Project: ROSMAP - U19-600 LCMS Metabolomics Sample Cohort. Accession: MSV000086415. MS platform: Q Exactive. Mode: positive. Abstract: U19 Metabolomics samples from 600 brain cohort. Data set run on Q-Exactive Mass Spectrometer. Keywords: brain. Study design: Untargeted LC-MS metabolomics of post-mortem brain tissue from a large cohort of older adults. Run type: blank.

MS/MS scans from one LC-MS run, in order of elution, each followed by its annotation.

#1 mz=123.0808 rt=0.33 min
Abundant [over 25%]	79.0186 [C5H3O+]	88.0237	95.0497 [C6H7O+]	123.0808 [C8H11O+ precursor]
Less abundant [5 to 25%]	55.9353	56.9657	67.0550 [C5H7+]	68.0502	70.0133	79.0550 [C6H7+]	80.0501	81.0706 [C6H9+]	95.0860 [C7H11+]	96.0450	97.0082	100.0248	105.0703 [C8H9+]	118.0351
Interpretation: Likely formula C8H10O ([M+H]+, ion C8H11O+). Estimated probability 0.94.

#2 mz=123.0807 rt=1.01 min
Abundant [over 25%]	79.0185 [C5H3O+]	88.0238
Less abundant [5 to 25%]	56.9656	70.0133	81.0150	95.0497 [C6H7O+]	100.0249	123.0807 [C8H11O+ precursor]
Low abundance [up to 5%]	55.9352	61.0081	79.0549	82.0144	90.0201	95.0860	96.0450	97.0082	97.0288	106.0082
Interpretation: Likely formula C8H10O ([M+H]+, ion C8H11O+). Estimated probability 0.97.

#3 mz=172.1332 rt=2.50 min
Abundant [over 25%]	67.0550 [C5H7+]	109.1016 [C8H13+]
Less abundant [5 to 25%]	83.0862 [C6H11+]	95.0860 [C7H11+]	100.1126	110.1049	119.0858 [C9H11+]	130.9666	137.0962 [C9H13O+]	148.9771	155.1067 [C9H15O2+]
Low abundance [up to 5%]	59.0500 [C3H7O+]	68.0583	71.0499	81.0705 [C6H9+]	91.0548	111.0808 [C7H11O+]	142.1466
Interpretation: Composition C9H18NO2+; not identified further. Estimated probability 1.00.

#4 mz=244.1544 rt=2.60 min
Abundant [over 25%]	74.0971
Less abundant [5 to 25%]	67.0828	94.1013	95.9226	97.0651 [C6H9O+]	101.0602 [C5H9O2+]	107.0495 [C7H7O+]	109.0653 [C7H9O+]	121.1015 [C9H13+]	128.9509	139.1114 [C9H15O+]	147.1166 [C11H15+]	150.8571	163.1120 [C11H15O+]	167.1071 [C10H15O2+]	169.0859 [C9H13O3+]	176.9721	221.9310
Interpretation: Composition C12H22NO4+; not identified further. Estimated probability 1.00.

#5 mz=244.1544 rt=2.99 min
Abundant [over 25%]	74.0971	109.0653 [C7H9O+]	123.0806 [C8H11O+]	169.0860 [C9H13O3+]	193.1224
Less abundant [5 to 25%]	67.0549 [C5H7+]	81.0706 [C6H9+]	90.9773	107.0862 [C8H11+]	107.9671	111.0442 [C6H7O2+]	121.1014 [C9H13+]	123.1171 [C9H15+]	125.0964 [C8H13O+]	135.0806 [C9H11O+]	167.1063 [C10H15O2+]	176.9722	187.0968 [C9H15O4+]
Interpretation: Composition C12H22NO4+; not identified further. Estimated probability 0.99.
